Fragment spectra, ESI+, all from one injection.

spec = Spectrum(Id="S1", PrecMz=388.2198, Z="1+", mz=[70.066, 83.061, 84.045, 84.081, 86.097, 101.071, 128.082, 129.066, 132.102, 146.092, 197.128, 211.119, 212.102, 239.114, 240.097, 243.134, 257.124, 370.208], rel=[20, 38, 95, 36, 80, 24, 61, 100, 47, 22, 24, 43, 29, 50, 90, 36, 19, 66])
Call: C16H30N5O6+; most likely C16H29N5O6 as [M+H]+. No structure assigned. Likely class: Polypeptides. Retention 39 s.
Structure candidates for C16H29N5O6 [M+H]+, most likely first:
  Gln-Gln-Leu, CC(C)CC(NC(=O)C(CCC(N)=O)NC(=O)C(N)CCC(N)=O)C(=O)O: 0.43
  Gln-Gln-Ile, CCC(C)C(NC(=O)C(CCC(N)=O)NC(=O)C(N)CCC(N)=O)C(=O)O: 0.10
  other: 0.47
Peak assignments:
  70.066 C4H8N+
  83.061 C4H7N2+
  84.045 C4H6NO+
  84.081 C5H10N+
  86.097 C5H12N+
  101.071 C4H9N2O+
  128.082 C5H10N3O+
  129.066 C5H9N2O2+
  132.102 C6H14NO2+
  146.092 C5H12N3O2+
  197.128 C10H17N2O2+
  211.119 C9H15N4O2+
  239.114 C10H15N4O3+
  240.097 C10H14N3O4+
  243.134 C11H19N2O4+

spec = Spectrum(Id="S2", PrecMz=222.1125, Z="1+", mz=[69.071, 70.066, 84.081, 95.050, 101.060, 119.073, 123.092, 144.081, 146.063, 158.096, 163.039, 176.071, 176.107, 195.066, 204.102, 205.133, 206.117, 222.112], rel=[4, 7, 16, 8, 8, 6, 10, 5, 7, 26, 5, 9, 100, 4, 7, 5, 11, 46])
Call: C12H16NO3+; most likely C12H15NO3 as [M+H]+. No structure assigned. Likely class: Carboxylic acids and derivatives. Retention 42 s.
Peak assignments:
  69.071 C5H9+
  70.066 C4H8N+
  84.081 C5H10N+
  95.050 C6H7O+
  101.060 C5H9O2+
  144.081 C10H10N+ loss of C2H6O3
  158.096 C11H12N+ loss of CH2O2 + H2O
  163.039 C9H7O3+ loss of C3H9N
  176.071 C10H10NO2+ loss of C2H6O
  176.107 C11H14NO+ loss of CH2O2
  204.102 C12H14NO2+ loss of H2O
  222.112 C12H16NO3+ (precursor)

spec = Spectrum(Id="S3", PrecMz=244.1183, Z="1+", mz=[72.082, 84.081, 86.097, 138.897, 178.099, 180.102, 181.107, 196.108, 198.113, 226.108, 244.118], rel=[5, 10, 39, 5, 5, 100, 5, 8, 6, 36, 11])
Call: C11H18NO5+; most likely C11H17NO5 as [M+H]+. No structure assigned. Retention 100 s.
Peak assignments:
  72.082 C4H10N+
  84.081 C5H10N+
  86.097 C5H12N+
  180.102 C10H14NO2+ loss of CH2O2 + H2O
  198.113 C10H16NO3+ loss of CH2O2
  226.108 C11H16NO4+ loss of H2O
  244.118 C11H18NO5+ (precursor)

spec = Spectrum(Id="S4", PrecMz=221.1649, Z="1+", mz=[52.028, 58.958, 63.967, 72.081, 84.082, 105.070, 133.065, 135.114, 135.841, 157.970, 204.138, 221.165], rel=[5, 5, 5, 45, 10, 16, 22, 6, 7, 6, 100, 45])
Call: C13H21N2O+; most likely C13H20N2O as [M+H]+. No structure assigned. Retention 115 s.
Peak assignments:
  72.081 C4H10N+
  84.082 C5H10N+
  105.070 C8H9+
  133.065 C9H9O+ loss of C4H12N2
  204.138 C13H18NO+ loss of NH3
  221.165 C13H21N2O+ (precursor)

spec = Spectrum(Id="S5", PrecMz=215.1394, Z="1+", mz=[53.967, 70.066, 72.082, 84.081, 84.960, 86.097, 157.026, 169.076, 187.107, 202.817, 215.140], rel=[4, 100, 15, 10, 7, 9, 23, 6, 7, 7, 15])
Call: C10H19N2O3+; most likely C10H18N2O3 as [M+H]+. No structure assigned. Likely class: Carboxylic acids and derivatives. Retention 126 s.
Structure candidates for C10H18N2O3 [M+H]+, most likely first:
  H-Pro-Val-OH, CC(C)C(NC(=O)C1CCCN1)C(=O)O: 0.25
  other: 0.75
Peak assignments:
  70.066 C4H8N+
  72.082 C4H10N+
  84.081 C5H10N+
  86.097 C5H12N+
  215.140 C10H19N2O3+ (precursor)

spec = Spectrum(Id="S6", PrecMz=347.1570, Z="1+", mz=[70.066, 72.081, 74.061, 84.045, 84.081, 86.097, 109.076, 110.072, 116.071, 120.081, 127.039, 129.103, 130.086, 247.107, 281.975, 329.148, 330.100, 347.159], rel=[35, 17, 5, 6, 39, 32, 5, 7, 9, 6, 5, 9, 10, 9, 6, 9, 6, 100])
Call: The ion is C16H24N2NaO5+. Another ion of the same compound would help confirm this. Retention 144 s.
Peak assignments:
  70.066 C4H8N+
  72.081 C4H10N+
  74.061 C3H8NO+
  84.045 C4H6NO+
  84.081 C5H10N+
  86.097 C5H12N+
  109.076 C6H9N2+
  116.071 C5H10NO2+
  120.081 C8H10N+
  127.039 C6H7O3+
  129.103 C6H13N2O+
  130.086 C6H12NO2+
  329.148 C16H22N2NaO4+ loss of H2O
  347.159 C16H24N2NaO5+ (precursor)

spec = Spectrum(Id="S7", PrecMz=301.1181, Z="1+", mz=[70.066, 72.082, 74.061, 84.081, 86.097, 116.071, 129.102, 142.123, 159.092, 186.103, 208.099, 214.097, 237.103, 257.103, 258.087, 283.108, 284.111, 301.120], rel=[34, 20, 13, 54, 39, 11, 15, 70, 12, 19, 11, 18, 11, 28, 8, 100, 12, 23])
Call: Tentative composition C16H17N2O4+. Retention 146 s.
Peak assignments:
  70.066 C4H8N+
  72.082 C4H10N+
  74.061 C3H8NO+
  84.081 C5H10N+
  116.071 C5H10NO2+
  159.092 C10H11N2+
  208.099 C14H12N2+•
  237.103 C15H13N2O+ loss of CH2O2 + H2O
  283.108 C16H15N2O3+ loss of H2O
  301.120 C16H17N2O4+ (precursor)

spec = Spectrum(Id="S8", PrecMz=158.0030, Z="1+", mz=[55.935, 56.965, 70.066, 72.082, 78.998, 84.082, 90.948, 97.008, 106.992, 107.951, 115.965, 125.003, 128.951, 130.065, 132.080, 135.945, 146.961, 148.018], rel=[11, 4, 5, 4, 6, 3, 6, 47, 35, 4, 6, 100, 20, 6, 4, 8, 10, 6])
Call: Unassigned. Retention 147 s.

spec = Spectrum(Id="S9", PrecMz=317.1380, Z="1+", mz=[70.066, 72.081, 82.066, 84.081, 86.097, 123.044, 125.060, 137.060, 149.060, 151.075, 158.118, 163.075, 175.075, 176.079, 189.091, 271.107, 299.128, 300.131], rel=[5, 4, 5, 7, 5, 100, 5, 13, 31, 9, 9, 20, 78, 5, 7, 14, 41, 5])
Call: The ion is C18H21O5+. Retention 148 s.
Peak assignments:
  123.044 C7H7O2+
  125.060 C7H9O2+
  137.060 C8H9O2+
  149.060 C9H9O2+
  151.075 C9H11O2+
  163.075 C10H11O2+
  175.075 C11H11O2+
  189.091 C12H13O2+
  299.128 C18H19O4+ loss of H2O

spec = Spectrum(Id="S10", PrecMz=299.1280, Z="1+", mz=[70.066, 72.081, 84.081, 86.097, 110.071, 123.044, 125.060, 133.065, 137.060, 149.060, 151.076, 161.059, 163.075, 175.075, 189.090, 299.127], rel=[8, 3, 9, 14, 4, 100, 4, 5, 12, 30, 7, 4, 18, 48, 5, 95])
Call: Formula only (level 4): ion C18H19O4+; adduct uncertain. Possibly an in-source product of S9. Retention 150 s.
Peak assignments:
  123.044 C7H7O2+
  125.060 C7H9O2+
  133.065 C9H9O+
  137.060 C8H9O2+
  149.060 C9H9O2+
  151.076 C9H11O2+
  161.059 C10H9O2+
  163.075 C10H11O2+
  175.075 C11H11O2+
  299.127 C18H19O4+ (precursor)

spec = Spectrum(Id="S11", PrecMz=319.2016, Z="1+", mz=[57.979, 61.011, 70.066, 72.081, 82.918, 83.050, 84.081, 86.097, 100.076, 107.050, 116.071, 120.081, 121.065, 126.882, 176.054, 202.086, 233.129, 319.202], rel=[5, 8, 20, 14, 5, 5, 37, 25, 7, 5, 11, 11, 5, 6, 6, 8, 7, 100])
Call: Tentative composition C18H27N2O3+. Retention 156 s.
Peak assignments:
  70.066 C4H8N+
  72.081 C4H10N+
  83.050 C5H7O+
  84.081 C5H10N+
  86.097 C5H12N+
  100.076 C5H10NO+
  107.050 C7H7O+
  116.071 C5H10NO2+
  120.081 C8H10N+
  121.065 C8H9O+
  202.086 C12H12NO2+
  233.129 C13H17N2O2+ loss of C5H10O
  319.202 C18H27N2O3+ (precursor)

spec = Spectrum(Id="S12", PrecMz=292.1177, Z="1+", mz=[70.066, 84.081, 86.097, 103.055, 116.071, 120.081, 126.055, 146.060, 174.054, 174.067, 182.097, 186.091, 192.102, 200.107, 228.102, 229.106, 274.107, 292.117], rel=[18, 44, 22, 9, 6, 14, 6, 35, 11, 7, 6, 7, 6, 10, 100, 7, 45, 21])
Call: The ion is C15H18NO5+. Likely class: Carboxylic acids and derivatives. Retention 157 s.
Structure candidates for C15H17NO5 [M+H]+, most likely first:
  O=C(O)CC=CCC(=O)NC(Cc1ccccc1)C(=O)O (in silico): 0.14
  other: 0.86
Peak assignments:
  70.066 C4H8N+
  84.081 C5H10N+
  86.097 C5H12N+
  103.055 C8H7+
  116.071 C5H10NO2+
  120.081 C8H10N+
  126.055 C6H8NO2+
  146.060 C9H8NO+
  182.097 C13H12N+
  192.102 C11H14NO2+
  200.107 C13H14NO+ loss of C2H4O4
  228.102 C14H14NO2+ loss of CH2O2 + H2O
  274.107 C15H16NO4+ loss of H2O
  292.117 C15H18NO5+ (precursor)

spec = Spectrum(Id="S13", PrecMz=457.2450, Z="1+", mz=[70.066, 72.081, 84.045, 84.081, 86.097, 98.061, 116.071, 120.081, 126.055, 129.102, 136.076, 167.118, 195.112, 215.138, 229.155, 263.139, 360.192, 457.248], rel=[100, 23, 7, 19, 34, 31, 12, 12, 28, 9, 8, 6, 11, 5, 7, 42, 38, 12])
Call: C24H33N4O5+; most likely C24H32N4O5 as [M+H]+. No structure assigned. Likely class: Polypeptides. Retention 164 s.
Structure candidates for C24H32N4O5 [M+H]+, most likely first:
  O=C(O)C(Cc1ccccc1)NC(=O)C1CCCN1C(=O)C1CCCN1C(=O)C1CCCN1 (in silico): 0.22
  other: 0.78
Peak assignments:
  70.066 C4H8N+
  72.081 C4H10N+
  84.045 C4H6NO+
  84.081 C5H10N+
  86.097 C5H12N+
  98.061 C5H8NO+
  116.071 C5H10NO2+
  120.081 C8H10N+
  126.055 C6H8NO2+
  129.102 C6H13N2O+
  136.076 C8H10NO+
  167.118 C9H15N2O+
  195.112 C10H15N2O2+
  229.155 C11H21N2O3+
  263.139 C14H19N2O3+
  360.192 C19H26N3O4+ loss of C5H7NO
  457.248 C24H33N4O5+ (precursor)

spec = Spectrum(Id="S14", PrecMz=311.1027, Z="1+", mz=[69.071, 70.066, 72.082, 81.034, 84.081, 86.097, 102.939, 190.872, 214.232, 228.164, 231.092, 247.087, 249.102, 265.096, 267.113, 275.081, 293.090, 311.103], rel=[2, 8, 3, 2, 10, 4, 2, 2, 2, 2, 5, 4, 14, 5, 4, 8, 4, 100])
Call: Formula only (level 4): C17H14N2O4, [M+H]+. Retention 167 s.
Peak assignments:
  69.071 C5H9+
  70.066 C4H8N+
  81.034 C5H5O+
  231.092 C16H11N2+ loss of CH4O4
  247.087 C16H11N2O+ loss of CH2O2 + H2O
  249.102 C16H13N2O+ loss of CH2O3
  267.113 C16H15N2O2+ loss of CO2
  275.081 C17H11N2O2+ loss of 2 H2O
  311.103 C17H15N2O4+ (precursor)

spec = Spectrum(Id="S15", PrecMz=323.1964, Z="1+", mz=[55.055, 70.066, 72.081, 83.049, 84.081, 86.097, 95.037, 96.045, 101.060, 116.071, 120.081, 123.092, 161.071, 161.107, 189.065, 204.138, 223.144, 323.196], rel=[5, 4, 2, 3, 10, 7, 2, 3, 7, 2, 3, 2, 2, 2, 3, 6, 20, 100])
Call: Level 4: C17H27N2O4+. Retention 169 s.
Peak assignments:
  55.055 C4H7+
  70.066 C4H8N+
  72.081 C4H10N+
  83.049 C5H7O+
  84.081 C5H10N+
  86.097 C5H12N+
  96.045 C5H6NO+
  101.060 C5H9O2+
  116.071 C5H10NO2+
  120.081 C8H10N+
  123.092 C7H11N2+
  161.071 C9H9N2O+
  204.138 C13H18NO+
  223.144 C12H19N2O2+
  323.196 C17H27N2O4+ (precursor)

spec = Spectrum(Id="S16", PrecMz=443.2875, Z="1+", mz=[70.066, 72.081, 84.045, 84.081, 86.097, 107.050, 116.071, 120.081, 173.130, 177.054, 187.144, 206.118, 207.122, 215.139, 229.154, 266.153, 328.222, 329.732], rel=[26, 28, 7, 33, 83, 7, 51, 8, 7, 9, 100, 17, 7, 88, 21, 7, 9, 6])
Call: C21H39N4O6+; most likely C21H38N4O6 as [M+H]+. No structure assigned. Retention 173 s.
Structure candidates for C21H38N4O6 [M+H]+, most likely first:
  CCC(C)C(NC(=O)C(N)C(C)O)C(=O)NC(C(=O)N1CCCC1C(=O)O)C(C)CC (in silico): 0.07
  CCC(C)C(NC(=O)C(N)C(C)O)C(=O)NC(CC(C)C)C(=O)N1CCCC1C(=O)O (in silico): 0.04
  other: 0.89
Peak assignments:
  70.066 C4H8N+
  72.081 C4H10N+
  84.045 C4H6NO+
  84.081 C5H10N+
  86.097 C5H12N+
  116.071 C5H10NO2+
  120.081 C8H10N+
  173.130 C8H17N2O2+
  177.054 C10H9O3+
  187.144 C9H19N2O2+
  206.118 C12H16NO2+
  215.139 C10H19N2O3+
  229.154 C11H21N2O3+

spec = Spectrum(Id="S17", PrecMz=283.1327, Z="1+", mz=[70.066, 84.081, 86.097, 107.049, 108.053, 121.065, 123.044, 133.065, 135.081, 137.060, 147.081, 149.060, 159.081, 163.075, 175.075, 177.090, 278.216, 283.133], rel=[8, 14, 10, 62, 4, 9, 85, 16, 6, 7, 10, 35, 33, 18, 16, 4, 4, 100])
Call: The ion is best explained as C18H19O3+. Retention 185 s.
Peak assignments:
  107.049 C7H7O+
  121.065 C8H9O+
  123.044 C7H7O2+
  133.065 C9H9O+
  135.081 C9H11O+
  137.060 C8H9O2+
  147.081 C10H11O+
  149.060 C9H9O2+
  159.081 C11H11O+
  163.075 C10H11O2+
  175.075 C11H11O2+
  283.133 C18H19O3+ (precursor)

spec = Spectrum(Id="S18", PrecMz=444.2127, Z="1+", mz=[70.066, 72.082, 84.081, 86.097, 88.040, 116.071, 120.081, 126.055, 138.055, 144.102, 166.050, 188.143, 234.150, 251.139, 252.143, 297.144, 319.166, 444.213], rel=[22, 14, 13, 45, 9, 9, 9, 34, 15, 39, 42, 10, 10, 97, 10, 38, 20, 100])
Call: C23H30N3O6+; most likely C23H29N3O6 as [M+H]+. No structure assigned. Likely class: Carboxylic acids and derivatives. Retention 187 s.
Peak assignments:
  70.066 C4H8N+
  72.082 C4H10N+
  84.081 C5H10N+
  86.097 C5H12N+
  88.040 C3H6NO2+
  116.071 C5H10NO2+
  120.081 C8H10N+
  126.055 C6H8NO2+
  138.055 C7H8NO2+
  144.102 C7H14NO2+
  166.050 C8H8NO3+
  188.143 C13H18N+
  234.150 C14H20NO2+
  251.139 C13H19N2O3+
  297.144 C14H21N2O5+
  319.166 C17H23N2O4+
  444.213 C23H30N3O6+ (precursor)

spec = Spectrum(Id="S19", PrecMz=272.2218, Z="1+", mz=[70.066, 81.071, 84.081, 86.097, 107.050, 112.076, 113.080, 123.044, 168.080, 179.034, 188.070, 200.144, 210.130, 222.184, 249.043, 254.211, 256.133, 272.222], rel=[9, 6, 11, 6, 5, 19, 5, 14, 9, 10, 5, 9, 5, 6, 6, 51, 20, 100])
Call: The ion is C15H30NO3+. Retention 196 s.
Peak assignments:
  70.066 C4H8N+
  81.071 C6H9+
  84.081 C5H10N+
  86.097 C5H12N+
  107.050 C7H7O+
  112.076 C6H10NO+
  123.044 C7H7O2+
  254.211 C15H28NO2+ loss of H2O
  272.222 C15H30NO3+ (precursor)

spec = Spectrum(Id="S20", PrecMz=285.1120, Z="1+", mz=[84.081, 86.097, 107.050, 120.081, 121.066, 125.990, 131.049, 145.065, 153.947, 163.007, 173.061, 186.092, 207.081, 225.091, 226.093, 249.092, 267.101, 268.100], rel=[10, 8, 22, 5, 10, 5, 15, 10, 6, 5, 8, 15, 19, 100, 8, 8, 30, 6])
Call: C17H17O4+; most likely C17H16O4 as [M+H]+. No structure assigned. Retention 196 s.
Peak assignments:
  107.050 C7H7O+
  121.066 C8H9O+
  131.049 C9H7O+
  145.065 C10H9O+
  173.061 C11H9O2+
  207.081 C15H11O+ loss of C2H6O3
  225.091 C15H13O2+ loss of C2H4O2
  249.092 C17H13O2+ loss of 2 H2O
  267.101 C17H15O3+ loss of H2O

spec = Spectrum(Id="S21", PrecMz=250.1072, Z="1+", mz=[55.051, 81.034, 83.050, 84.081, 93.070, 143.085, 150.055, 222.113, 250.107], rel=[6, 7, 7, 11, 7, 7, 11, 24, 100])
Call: The ion is C13H16NO4+. Retention 202 s.
Peak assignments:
  81.034 C5H5O+
  83.050 C5H7O+
  84.081 C5H10N+
  93.070 C7H9+
  143.085 C11H11+
  150.055 C8H8NO2+
  222.113 C12H16NO3+ loss of CO
  250.107 C13H16NO4+ (precursor)

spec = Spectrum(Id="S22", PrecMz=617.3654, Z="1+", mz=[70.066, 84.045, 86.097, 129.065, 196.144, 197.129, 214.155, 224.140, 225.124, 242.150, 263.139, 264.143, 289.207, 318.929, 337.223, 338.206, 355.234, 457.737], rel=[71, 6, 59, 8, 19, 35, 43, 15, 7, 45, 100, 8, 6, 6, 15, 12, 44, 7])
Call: C31H49N6O7+; most likely C31H48N6O7 as [M+H]+. No structure assigned. Likely class: Polypeptides. Retention 225 s.
Peak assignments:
  70.066 C4H8N+
  84.045 C4H6NO+
  86.097 C5H12N+
  196.144 C10H18N3O+
  197.129 C10H17N2O2+
  214.155 C10H20N3O2+
  224.140 C11H18N3O2+
  225.124 C11H17N2O3+
  242.150 C11H20N3O3+
  263.139 C14H19N2O3+
  355.234 C17H31N4O4+

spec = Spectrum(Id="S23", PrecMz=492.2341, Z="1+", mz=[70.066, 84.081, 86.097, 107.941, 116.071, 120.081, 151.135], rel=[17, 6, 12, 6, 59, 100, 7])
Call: The ion is C24H34N3O8+. Likely class: Carboxylic acids and derivatives. Retention 230 s.
Peak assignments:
  70.066 C4H8N+
  84.081 C5H10N+
  86.097 C5H12N+
  116.071 C5H10NO2+
  120.081 C8H10N+

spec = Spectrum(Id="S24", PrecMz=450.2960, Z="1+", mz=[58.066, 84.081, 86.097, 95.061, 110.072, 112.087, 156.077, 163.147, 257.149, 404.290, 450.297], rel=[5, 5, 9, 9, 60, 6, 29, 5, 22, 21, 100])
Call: C24H40N3O5+; most likely C24H39N3O5 as [M+H]+. No structure assigned. Likely class: Carboxylic acids and derivatives. Retention 236 s.
Peak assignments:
  58.066 C3H8N+
  84.081 C5H10N+
  86.097 C5H12N+
  95.061 C5H7N2+
  110.072 C5H8N3+
  112.087 C5H10N3+
  156.077 C6H10N3O2+
  257.149 C12H21N2O4+
  450.297 C24H40N3O5+ (precursor)

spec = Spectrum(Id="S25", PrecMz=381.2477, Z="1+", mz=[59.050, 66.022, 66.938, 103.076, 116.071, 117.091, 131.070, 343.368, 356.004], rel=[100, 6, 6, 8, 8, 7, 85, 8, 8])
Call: C18H37O8+; most likely C18H36O8 as [M+H]+. No structure assigned. Likely class: Organooxygen compounds. Retention 236 s.
Structure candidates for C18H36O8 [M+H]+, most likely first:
  CC(O)COC(C)COC(C)COC(C)COC(C)COC(C)C(=O)O (in silico): 0.18
  CC(O)COC(C)COC(C)COC(C)C(=O)OC(C)COC(C)CO: 0.05
  CC(O)COC(C)COC(C)COC(C)COC(C)COCCC(=O)O: 0.03
  other: 0.74
Peak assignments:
  59.050 C3H7O+
  103.076 C5H11O2+
  117.091 C6H13O2+
  131.070 C6H11O3+

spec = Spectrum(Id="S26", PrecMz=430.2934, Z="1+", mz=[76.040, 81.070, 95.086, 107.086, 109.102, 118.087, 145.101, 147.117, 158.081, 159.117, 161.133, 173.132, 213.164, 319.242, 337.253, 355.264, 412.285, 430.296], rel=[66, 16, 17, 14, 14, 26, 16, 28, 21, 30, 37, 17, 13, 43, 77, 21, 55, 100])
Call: The ion is C26H40NO4+. Likely class: Steroids and steroid derivatives. Retention 246 s.
Peak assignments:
  76.040 C2H6NO2+
  81.070 C6H9+
  95.086 C7H11+
  107.086 C8H11+
  109.102 C8H13+
  118.087 C5H12NO2+
  145.101 C11H13+
  147.117 C11H15+
  158.081 C7H12NO3+
  159.117 C12H15+
  161.133 C12H17+
  173.132 C13H17+
  213.164 C16H21+
  319.242 C24H31+
  337.253 C24H33O+ loss of C2H7NO3
  355.264 C24H35O2+ loss of C2H5NO2
  412.285 C26H38NO3+ loss of H2O
  430.296 C26H40NO4+ (precursor)

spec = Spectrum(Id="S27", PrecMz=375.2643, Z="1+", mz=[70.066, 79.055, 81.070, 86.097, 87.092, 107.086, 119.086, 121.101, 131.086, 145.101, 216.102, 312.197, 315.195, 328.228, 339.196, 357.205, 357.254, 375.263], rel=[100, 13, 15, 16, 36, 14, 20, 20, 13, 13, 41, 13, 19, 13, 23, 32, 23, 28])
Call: Tentative composition C22H35N2O3+. Another ion of the same compound would help confirm this. Retention 253 s.
Peak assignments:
  70.066 C4H8N+
  79.055 C6H7+
  81.070 C6H9+
  86.097 C5H12N+
  87.092 C4H11N2+
  107.086 C8H11+
  119.086 C9H11+
  121.101 C9H13+
  131.086 C10H11+
  145.101 C11H13+
  216.102 C13H14NO2+
  312.197 C20H26NO2+ loss of C2H9NO
  328.228 C21H30NO2+ loss of CH5NO
  357.254 C22H33N2O2+ loss of H2O
  375.263 C22H35N2O3+ (precursor)

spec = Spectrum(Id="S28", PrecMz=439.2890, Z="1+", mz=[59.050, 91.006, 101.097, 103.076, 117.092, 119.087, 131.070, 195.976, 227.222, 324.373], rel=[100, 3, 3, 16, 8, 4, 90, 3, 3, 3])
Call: C21H43O9+; most likely C21H42O9 as [M+H]+. No structure assigned. Retention 258 s.
Structure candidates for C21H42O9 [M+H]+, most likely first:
  CC(O)COC(C)COC(C)COC(C)COC(C)COC(C)COC(C)C(=O)O (in silico): 0.17
  CC(O)COC(C)COC(C)COC(C)COC(C)COC(C)COCCC(=O)O: 0.08
  other: 0.75
Peak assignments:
  59.050 C3H7O+
  103.076 C5H11O2+
  117.092 C6H13O2+
  131.070 C6H11O3+

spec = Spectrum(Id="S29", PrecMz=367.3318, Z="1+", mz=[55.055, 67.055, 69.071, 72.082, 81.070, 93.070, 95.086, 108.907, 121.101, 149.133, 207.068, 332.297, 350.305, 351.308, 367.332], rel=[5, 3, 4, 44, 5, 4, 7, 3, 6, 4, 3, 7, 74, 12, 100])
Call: The ion is C22H43N2O2+. Retention 294 s.
Peak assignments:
  55.055 C4H7+
  67.055 C5H7+
  69.071 C5H9+
  72.082 C4H10N+
  81.070 C6H9+
  93.070 C7H9+
  95.086 C7H11+
  121.101 C9H13+
  149.133 C11H17+
  350.305 C22H40NO2+ loss of NH3
  367.332 C22H43N2O2+ (precursor)

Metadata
Organism or sample type: Rattus norvegicus
Instrument: Q Exactive
Preparation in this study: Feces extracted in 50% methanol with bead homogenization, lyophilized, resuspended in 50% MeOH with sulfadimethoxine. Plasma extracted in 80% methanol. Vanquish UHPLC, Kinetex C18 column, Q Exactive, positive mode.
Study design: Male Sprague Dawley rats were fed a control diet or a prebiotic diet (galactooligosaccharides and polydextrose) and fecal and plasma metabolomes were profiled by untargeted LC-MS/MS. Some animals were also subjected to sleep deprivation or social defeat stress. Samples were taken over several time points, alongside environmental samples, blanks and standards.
Extract: methanol-water methanol-water (1:1)
Method: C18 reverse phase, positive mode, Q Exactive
Time: time point 1
Treatment: prebiotic diet (GOS and polydextrose)
Material: feces
Strain: Sprague Dawley
Latitude and longitude as deposited: 42.06 N, 87.67 W
Dataset: ONR Primary - Stool and Plasma
